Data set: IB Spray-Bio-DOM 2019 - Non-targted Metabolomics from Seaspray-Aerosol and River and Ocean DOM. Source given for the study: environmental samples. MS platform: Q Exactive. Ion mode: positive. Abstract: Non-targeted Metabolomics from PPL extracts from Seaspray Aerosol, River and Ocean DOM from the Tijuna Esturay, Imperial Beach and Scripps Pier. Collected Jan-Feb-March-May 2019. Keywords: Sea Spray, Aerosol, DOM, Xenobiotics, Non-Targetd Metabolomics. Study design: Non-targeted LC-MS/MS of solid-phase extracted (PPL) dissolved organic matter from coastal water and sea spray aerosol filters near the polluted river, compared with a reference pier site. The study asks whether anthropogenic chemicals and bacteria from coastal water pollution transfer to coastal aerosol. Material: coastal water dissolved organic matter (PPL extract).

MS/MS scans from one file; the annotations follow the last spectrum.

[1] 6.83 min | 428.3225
103.076:100[C5H11O2+] 117.055:10[C5H9O3+] 117.091:4[C6H13O2+] 161.118:16[C8H17O3+] 165.091:16[C10H13O2+] 368.244:5
[2] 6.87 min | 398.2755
87.044:7[C4H7O2+] 89.060:8[C4H9O2+] 117.055:15[C5H9O3+] 117.091:18[C6H13O2+] 131.071:100[C6H11O3+] 133.086:7 143.107:6[C8H15O2+] 145.086:45[C7H13O3+] 175.097:6[C8H15O4+] 175.133:6[C9H19O3+]
[3] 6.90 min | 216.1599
86.097:92[C5H12N+] 128.107:81[C7H14NO+ (C4H8O2 lost)] 170.118:100[C9H16NO2+ (C2H6O lost)] 174.149:13[C9H20NO2+ (C2H2O lost)]
[4] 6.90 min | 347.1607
176.092:4[C7H14NO4+] 213.103:4[C13H13N2O+] 226.074:15[C13H10N2O2+•] 229.098:16[C13H13N2O2+] 240.089:7 241.098:78[C14H13N2O2+] 255.113:17[C15H15N2O2+ (C3H8O3 lost)] 283.108:100[C16H15N2O3+ (C2H8O2 lost)] 315.134:24[C17H19N2O4+ (CH4O lost)]
[5] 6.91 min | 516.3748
89.060:5[C4H9O2+] 103.076:100[C5H11O2+] 147.102:21[C7H15O3+] 161.118:12[C8H17O3+]
[6] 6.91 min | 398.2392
87.044:5[C4H7O2+] 117.055:22[C5H9O3+] 117.091:13[C6H13O2+] 127.076:4[C7H11O2+] 131.071:100[C6H11O3+] 145.086:37[C7H13O3+] 175.097:6[C8H15O4+] 175.133:4[C9H19O3+]
[7] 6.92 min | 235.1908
81.070:4[C6H9+] 87.081:8[C5H11O+] 93.070:4[C7H9+] 95.086:4[C7H11+] 97.101:8[C7H13+] 101.060:6[C5H9O2+] 101.096:5[C6H13O+] 103.076:100[C5H11O2+] 105.070:5[C8H9+] 107.086:4[C8H11+] 115.112:56[C7H15O+] 119.086:7[C9H11+] 121.101:5[C9H13+] 133.101:7 139.112:4[C9H15O+ (C3H12O3 lost)] 147.081:4 147.117:6[C11H15+ (CH12O4 lost)] 159.138:24[C9H19O2+ (C3H8O2 lost)] 161.097:6 161.133:7 175.076:6 175.112:9 175.148:5 189.128:7 217.087:4 217.123:6 217.159:5
[8] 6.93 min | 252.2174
87.081:8[C5H11O+] 97.101:7[C7H13+] 101.060:5[C5H9O2+] 101.096:7[C6H13O+] 103.076:79[C5H11O2+] 115.076:5[C6H11O2+] 115.112:100[C7H15O+] 117.055:6[C5H9O3+] 121.086:6[C5H13O3+] 145.123:4 159.138:56[C9H19O2+ (C3H11NO2 lost)] 161.118:5 192.100:6 220.132:5 235.135:6 235.191:71[C12H27O4+ (NH3 lost)]
[9] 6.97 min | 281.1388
93.070:17[C7H9+] 105.070:18[C8H9+] 107.086:20[C8H11+] 115.039:79[C5H7O3+] 119.086:25[C9H11+] 133.101:23 147.081:19[C10H11O+] 147.117:18[C11H15+] 149.096:33[C10H13O+] 157.102:18[C12H13+] 161.096:35[C11H13O+] 165.055:20[C9H9O3+] 175.112:29[C12H15O+] 179.071:51[C10H11O3+] 185.097:19[C13H13O+ (C2H8O4 lost)] 189.091:49[C12H13O2+ (C3H8O3 lost)] 189.128:20[C13H17O+ (C2H4O4 lost)] 203.107:100[C13H15O2+ (C2H6O3 lost)] 203.143:20[C14H19O+ (CH2O4 lost)] 207.102:89[C12H15O3+ (C3H6O2 lost)] 217.123:20[C14H17O2+ (CH2O2 + H2O lost)] 221.117:86[C13H17O3+ (C2H4O2 lost)] 231.102:56[C14H15O3+ (CH6O2 lost)] 235.133:29[C14H19O3+ (CH2O2 lost)] 249.113:30[C14H17O4+ (CH4O lost)] 263.128:30[C15H19O4+ (H2O lost)] 263.165:22 281.139:64[precursor]
[10] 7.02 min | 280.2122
83.086:5[C6H11+] 87.044:9[C4H7O2+] 89.060:35[C4H9O2+] 90.063:12 97.065:11[C6H9O+] 98.984:14 101.096:8[C6H13O+] 103.076:20[C5H11O2+] 104.079:7 117.055:100[C5H9O3+] 125.096:9[C8H13O+] 129.091:61[C7H13O2+] 133.102:5 159.102:10 160.105:15 179.093:6 202.159:8 203.110:9 220.099:7 220.135:6 220.170:39 231.159:8[C12H23O4+ (CH7NO lost)] 235.154:9[C11H23O5+ (C2H7N lost)] 248.130:9 249.116:18 262.149:7 262.181:25 280.215:10[precursor]
[11] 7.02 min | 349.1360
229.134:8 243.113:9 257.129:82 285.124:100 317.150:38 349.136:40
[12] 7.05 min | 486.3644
87.044:9[C4H7O2+] 89.060:11[C4H9O2+] 101.060:8[C5H9O2+] 103.076:44[C5H11O2+] 115.076:9[C6H11O2+] 117.055:81[C5H9O3+] 117.091:48[C6H13O2+] 131.071:100[C6H11O3+] 133.086:8 145.086:36[C7H13O3+] 161.081:6[C7H13O4+] 161.118:18[C8H17O3+] 175.097:9[C8H15O4+] 175.133:18[C9H19O3+] 177.055:11[C10H9O3+] 219.159:5[C11H23O4+] 233.175:7[C12H25O4+] 469.341:5
[13] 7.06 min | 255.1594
79.054:5[C6H7+] 81.070:8[C6H9+] 93.070:6[C7H9+] 107.086:8[C8H11+] 119.086:7[C9H11+] 121.101:29[C9H13+] 131.086:20[C10H11+] 135.117:21[C10H15+] 145.101:30[C11H13+] 149.096:36[C10H13O+] 163.112:100[C11H15O+ (C3H8O3 lost)] 173.096:6[C12H13O+ (C2H10O3 lost)] 181.122:20[C11H17O2+ (C3H6O2 lost)] 191.107:97[C12H15O2+ (C2H8O2 lost)] 195.138:39[C12H19O2+ (C2H4O2 lost)] 205.123:7[C13H17O2+ (CH6O2 lost)] 223.133:14[C13H19O3+ (CH4O lost)]
[14] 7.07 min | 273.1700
81.070:6[C6H9+] 93.070:4[C7H9+] 107.086:6[C8H11+] 119.086:6[C9H11+] 121.101:21[C9H13+] 131.086:15[C10H11+] 135.117:14[C10H15+] 145.101:22[C11H13+] 149.096:26[C10H13O+] 163.112:76[C11H15O+] 173.096:5[C12H13O+] 181.122:21[C11H17O2+ (C3H8O3 lost)] 191.107:100[C12H15O2+ (C2H10O3 lost)] 195.138:42[C12H19O2+ (C2H6O3 lost)] 205.123:9[C13H17O2+ (CH8O3 lost)] 223.133:21[C13H19O3+ (CH6O2 lost)] 255.160:5[C14H23O4+ (H2O lost)]
[15] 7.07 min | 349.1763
212.108:4[C14H14NO+] 229.134:8[C14H17N2O+] 243.113:6[C14H15N2O2+] 257.129:96[C15H17N2O2+ (C3H8O3 lost)] 285.124:100[C16H17N2O3+ (C2H8O2 lost)] 317.150:46[C17H21N2O4+ (CH4O lost)]
[16] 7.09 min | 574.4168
75.044:26[C3H7O2+] 83.086:6[C6H11+] 87.044:14[C4H7O2+] 89.060:52[C4H9O2+] 97.065:9[C6H9O+] 99.081:16[C6H11O+] 101.060:18[C5H9O2+] 103.076:43[C5H11O2+] 113.060:14[C6H9O2+] 115.076:50[C6H11O2+] 117.055:68[C5H9O3+] 117.091:38[C6H13O2+] 131.071:100[C6H11O3+] 133.086:62 145.086:12[C7H13O3+] 147.102:19[C7H15O3+] 161.081:5[C7H13O4+] 161.118:13[C8H17O3+] 173.118:34[C9H17O3+] 175.097:12[C8H15O4+] 175.133:9[C9H19O3+] 177.113:5[C8H17O4+] 191.128:24[C9H19O4+] 205.144:6[C10H21O4+] 219.161:5 249.170:11[C12H25O5+] 307.211:7[C15H31O6+] 557.393:6
[17] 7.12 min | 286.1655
81.070:7[C6H9+] 83.086:7[C6H11+] 84.045:33[C4H6NO+] 95.086:4[C7H11+] 97.101:24[C7H13+] 98.060:12[C5H8NO+] 107.086:6[C8H11+] 116.071:65[C5H10NO2+] 125.096:17[C8H13O+] 130.050:61[C5H8NO3+] 133.101:4 141.055:6[C7H9O3+] 144.066:14[C6H10NO3+] 145.050:8[C6H9O4+] 159.081:6[C11H11O+] 162.077:100[C6H12NO4+] 173.133:5[C13H17+] 177.091:4[C11H13O2+] 191.107:5[C12H15O2+ (C2H9NO3 lost)] 233.154:7 237.113:4[C13H17O4+ (CH7NO lost)] 240.160:5[C13H22NO3+ (CH2O2 lost)] 251.165:5 286.166:12[precursor]
[18] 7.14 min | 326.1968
85.029:100[C4H5O2+] 165.091:21[C10H13O2+] 183.102:77[C10H15O3+] 267.123:30[C14H19O5+ (C3H9N lost)] 326.197:45[precursor]
[19] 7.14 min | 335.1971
83.086:7[C6H11+] 108.081:56[C7H10N+] 126.091:20[C7H12NO+] 136.076:9[C8H10NO+] 150.091:47[C9H12NO+] 178.086:30[C10H12NO2+] 182.118:100[C10H16NO2+] 210.113:13[C11H16NO3+] 275.176:16[C16H23N2O2+ (C2H4O2 lost)] 303.170:14[C17H23N2O3+ (CH4O lost)] 307.202:5[C17H27N2O3+ (CO lost)] 335.197:7[precursor]
[20] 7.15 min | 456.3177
101.060:5[C5H9O2+] 103.076:15[C5H11O2+] 115.076:5[C6H11O2+] 117.055:14[C5H9O3+] 117.091:8[C6H13O2+] 131.071:100[C6H11O3+] 141.091:5[C8H13O2+] 189.113:5[C9H17O4+]

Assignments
1 (428.3225): C20H46NO8+; most likely C20H42O8 as [M+NH4]+. No structure assigned. Likely class: Glycerolipids.
2 (398.2755): C18H40NO8+; most likely C18H36O8 as [M+NH4]+. No structure assigned.
3 (216.1599): Best structure, with high confidence: Ethyl 3-(N-butylacetamido)propionate, CCCCN(CCC(=O)OCC)C(C)=O (C11H21NO3, [M+H]+). Likely class: Carboxylic acids and derivatives.
Candidates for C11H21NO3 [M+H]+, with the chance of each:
Ethyl 3-(N-butylacetamido)propionate, CCCCN(CCC(=O)OCC)C(C)=O: 96%
not listed: 4%
4 (347.1607): C18H23N2O5+; most likely C18H22N2O5 as [M+H]+. No structure assigned.
5 (516.3748): C24H54NO10+; most likely C24H50O10 as [M+NH4]+. No structure assigned. Likely class: Organooxygen compounds.
6 (398.2392): C17H36NO9+; most likely C17H32O9 as [M+NH4]+. No structure assigned. Likely class: Carboxylic acids and derivatives.
7 (235.1908): C12H27O4+; most likely C12H26O4 as [M+H]+. No structure assigned. Likely class: Organooxygen compounds.
8 (252.2174): C12H30NO4+; most likely C12H26O4 as [M+NH4]+. No structure assigned. Likely class: Organooxygen compounds.
9 (281.1388): Ion formula C15H21O5+; adduct and structure open.
10 (280.2122): C13H30NO5+; most likely C13H26O5 as [M+NH4]+. No structure assigned. Likely class: Carboxylic acids and derivatives.
Candidates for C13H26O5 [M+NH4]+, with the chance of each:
methyl 2-[2-(2-hexoxyethoxy)ethoxy]acetate, CCCCCCOCCOCCOCC(=O)OC: 10%
not listed: 90%
11 (349.1360): No confident match or formula.
12 (486.3644): C23H52NO9+; most likely C23H48O9 as [M+NH4]+. No structure assigned.
13 (255.1594): Ion formula C14H23O4+; adduct and structure open.
14 (273.1700): C14H25O5+; most likely C14H24O5 as [M+H]+. No structure assigned.
15 (349.1763): C18H25N2O5+; most likely C18H24N2O5 as [M+H]+. No structure assigned.
16 (574.4168): C27H60NO11+; most likely C27H56O11 as [M+NH4]+. No structure assigned.
17 (286.1655): C14H24NO5+; most likely C14H23NO5 as [M+H]+. No structure assigned. Likely class: Carboxylic acids and derivatives.
18 (326.1968): Level 3: CAR 10:3;O | C17H27NO5 | [M+H]+.
19 (335.1971): Ion formula C18H27N2O4+; adduct and structure open.
20 (456.3177): C21H46NO9+; most likely C21H42O9 as [M+NH4]+. No structure assigned.
